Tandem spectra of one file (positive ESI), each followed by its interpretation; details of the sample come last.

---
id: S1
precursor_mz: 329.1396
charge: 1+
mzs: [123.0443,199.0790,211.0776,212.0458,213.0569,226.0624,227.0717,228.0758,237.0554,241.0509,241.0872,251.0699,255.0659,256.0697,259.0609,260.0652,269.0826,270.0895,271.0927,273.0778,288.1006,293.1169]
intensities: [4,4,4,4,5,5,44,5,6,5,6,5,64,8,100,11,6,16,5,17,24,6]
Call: Likely formula C19H20O5 ([M+H]+, ion C19H21O5+). Observed at 5.3 min.
Assigned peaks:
  273.0778: C15H13O5+ (loss of C4H8)
  269.0826: C16H13O4+ (loss of C3H8O)
  259.0609: C14H11O5+ (loss of C5H10)
  255.0659: C15H11O4+ (loss of C4H10O)
  241.0872: C15H13O3+ (loss of C4H8O2)
  241.0509: C14H9O4+ (loss of C5H12O)
  227.0717: C14H11O3+
  213.0569: C13H9O3+
  211.0776: C14H11O2+
  123.0443: C7H7O2+

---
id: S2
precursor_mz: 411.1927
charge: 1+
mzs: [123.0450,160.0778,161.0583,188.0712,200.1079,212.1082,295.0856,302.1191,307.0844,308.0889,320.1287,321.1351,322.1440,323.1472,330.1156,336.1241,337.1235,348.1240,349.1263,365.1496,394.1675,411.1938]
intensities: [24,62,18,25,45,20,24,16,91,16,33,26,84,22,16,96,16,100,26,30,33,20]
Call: Likely formula C23H26N2O5 ([M+H]+, ion C23H27N2O5+). Observed at 5.1 min.
Assigned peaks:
  411.1938: precursor
  394.1675: C23H24NO5+ (loss of NH3)
  365.1496: C21H21N2O4+ (loss of C2H6O)
  348.1240: C21H18NO4+ (loss of C2H9NO)
  337.1235: C19H17N2O4+ (loss of C4H10O)
  336.1241: C20H18NO4+ (loss of C3H9NO)
  330.1156: C21H16NO3+ (loss of C2H11NO2)
  322.1440: C20H20NO3+ (loss of C3H7NO2)
  320.1287: C20H18NO3+ (loss of C3H9NO2)
  302.1191: C20H16NO2+
  212.1082: C14H14NO+
  200.1079: C13H14NO+
  188.0712: C11H10NO2+
  161.0583: C5H9N2O4+
  160.0778: C10H10NO+
  123.0450: C7H7O2+

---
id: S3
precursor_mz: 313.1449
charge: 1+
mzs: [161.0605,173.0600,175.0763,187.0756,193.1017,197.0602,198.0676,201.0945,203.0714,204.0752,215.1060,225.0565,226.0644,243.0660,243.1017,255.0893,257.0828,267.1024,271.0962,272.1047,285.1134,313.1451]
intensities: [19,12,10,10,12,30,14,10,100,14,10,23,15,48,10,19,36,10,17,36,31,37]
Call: The ion is C19H21O4+. Observed at 5.5 min.
Assigned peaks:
  313.1451: precursor
  285.1134: C17H17O4+ (loss of C2H4)
  267.1024: C17H15O3+ (loss of C2H6O)
  257.0828: C15H13O4+ (loss of C4H8)
  243.1017: C15H15O3+ (loss of C4H6O)
  243.0660: C14H11O4+ (loss of C5H10)
  225.0565: C14H9O3+ (loss of C5H12O)
  203.0714: C12H11O3+
  201.0945: C13H13O2+
  197.0602: C13H9O2+
  193.1017: C15H13+
  187.0756: C12H11O2+
  175.0763: C11H11O2+
  173.0600: C11H9O2+
  161.0605: C10H9O2+

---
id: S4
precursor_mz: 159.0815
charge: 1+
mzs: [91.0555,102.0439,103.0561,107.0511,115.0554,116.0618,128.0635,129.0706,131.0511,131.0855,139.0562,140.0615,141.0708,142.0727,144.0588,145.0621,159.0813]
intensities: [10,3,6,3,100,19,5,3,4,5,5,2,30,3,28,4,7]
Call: The ion is C11H11O+. Observed at 5.2 min.
Assigned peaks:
  159.0813: precursor
  141.0708: C11H9+ (loss of H2O)
  131.0855: C10H11+ (loss of CO)
  131.0511: C9H7O+ (loss of C2H4)
  115.0554: C9H7+ (loss of C2H4O)
  103.0561: C8H7+ (loss of C3H4O)
  91.0555: C7H7+ (loss of C4H4O)

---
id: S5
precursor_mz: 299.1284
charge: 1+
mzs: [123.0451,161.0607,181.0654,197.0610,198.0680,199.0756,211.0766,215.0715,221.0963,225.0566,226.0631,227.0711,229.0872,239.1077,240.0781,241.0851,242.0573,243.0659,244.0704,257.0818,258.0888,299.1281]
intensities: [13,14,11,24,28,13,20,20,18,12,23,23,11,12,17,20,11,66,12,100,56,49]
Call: Likely formula C18H18O4 ([M+H]+, ion C18H19O4+). Observed at 5.1 min.
Assigned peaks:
  299.1281: precursor
  257.0818: C15H13O4+ (loss of C3H6)
  243.0659: C14H11O4+ (loss of C4H8)
  239.1077: C16H15O2+ (loss of C2H4O2)
  229.0872: C14H13O3+ (loss of C4H6O)
  227.0711: C14H11O3+ (loss of C4H8O)
  225.0566: C14H9O3+ (loss of C4H10O)
  221.0963: C16H13O+ (loss of C2H6O3)
  215.0715: C13H11O3+ (loss of C5H8O)
  211.0766: C14H11O2+ (loss of C4H8O2)
  199.0756: C13H11O2+
  197.0610: C13H9O2+
  181.0654: C13H9O+
  161.0607: C10H9O2+
  123.0451: C7H7O2+

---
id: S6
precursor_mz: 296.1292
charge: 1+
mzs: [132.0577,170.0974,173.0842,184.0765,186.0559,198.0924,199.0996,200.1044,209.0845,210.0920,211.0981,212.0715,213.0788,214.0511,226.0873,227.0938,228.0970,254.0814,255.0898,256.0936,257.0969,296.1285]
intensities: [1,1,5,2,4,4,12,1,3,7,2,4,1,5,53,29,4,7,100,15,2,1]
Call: Likely formula C18H17NO3 ([M+H]+, ion C18H18NO3+). Observed at 5.6 min.
Assigned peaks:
  296.1285: precursor
  254.0814: C15H12NO3+ (loss of C3H6)
  226.0873: C14H12NO2+ (loss of C4H6O)
  214.0511: C12H8NO3+ (loss of C6H10)
  210.0920: C14H12NO+ (loss of C4H6O2)

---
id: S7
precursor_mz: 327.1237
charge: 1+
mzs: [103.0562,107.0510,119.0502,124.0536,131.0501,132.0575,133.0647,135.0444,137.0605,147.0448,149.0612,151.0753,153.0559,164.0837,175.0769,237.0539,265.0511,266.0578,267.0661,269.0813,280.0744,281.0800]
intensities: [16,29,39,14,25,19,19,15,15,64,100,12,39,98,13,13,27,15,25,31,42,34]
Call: The ion is C19H19O5+. Observed at 5.4 min.
Assigned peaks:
  269.0813: C16H13O4+ (loss of C3H6O)
  267.0661: C16H11O4+ (loss of C3H8O)
  265.0511: C16H9O4+ (loss of C3H10O)
  175.0769: C11H11O2+
  153.0559: C8H9O3+
  151.0753: C9H11O2+
  149.0612: C9H9O2+
  147.0448: C9H7O2+
  137.0605: C8H9O2+
  135.0444: C8H7O2+
  133.0647: C9H9O+
  131.0501: C9H7O+
  119.0502: C8H7O+
  107.0510: C7H7O+
  103.0562: C8H7+

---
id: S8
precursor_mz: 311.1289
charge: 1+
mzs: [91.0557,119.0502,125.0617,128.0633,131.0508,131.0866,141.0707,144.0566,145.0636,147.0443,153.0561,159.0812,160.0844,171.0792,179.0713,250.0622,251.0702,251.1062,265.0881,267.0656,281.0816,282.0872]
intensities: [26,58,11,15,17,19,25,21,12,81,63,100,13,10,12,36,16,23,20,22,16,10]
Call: The ion is C19H19O4+. Observed at 5.1 min.
Assigned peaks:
  281.0816: C17H13O4+ (loss of C2H6)
  267.0656: C16H11O4+ (loss of C3H8)
  265.0881: C17H13O3+ (loss of C2H6O)
  251.0702: C16H11O3+ (loss of C3H8O)
  179.0713: C10H11O3+
  159.0812: C11H11O+
  153.0561: C8H9O3+
  147.0443: C9H7O2+
  141.0707: C11H9+
  131.0866: C10H11+
  131.0508: C9H7O+
  125.0617: C7H9O2+
  119.0502: C8H7O+
  91.0557: C7H7+

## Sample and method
Source given for the study: food metagenome
Mass spectrometer: maXis
Food category: food_source_plant
Method: C18 reverse phase UHPLC, ESI positive, Bruker maXis impact HD
Extract: ethanol-water (19:1)
Material: Betel_nut_leaf
Setting: solid material, frozen
Study: GFOP - Food - Beverage - Data set 1
Accession: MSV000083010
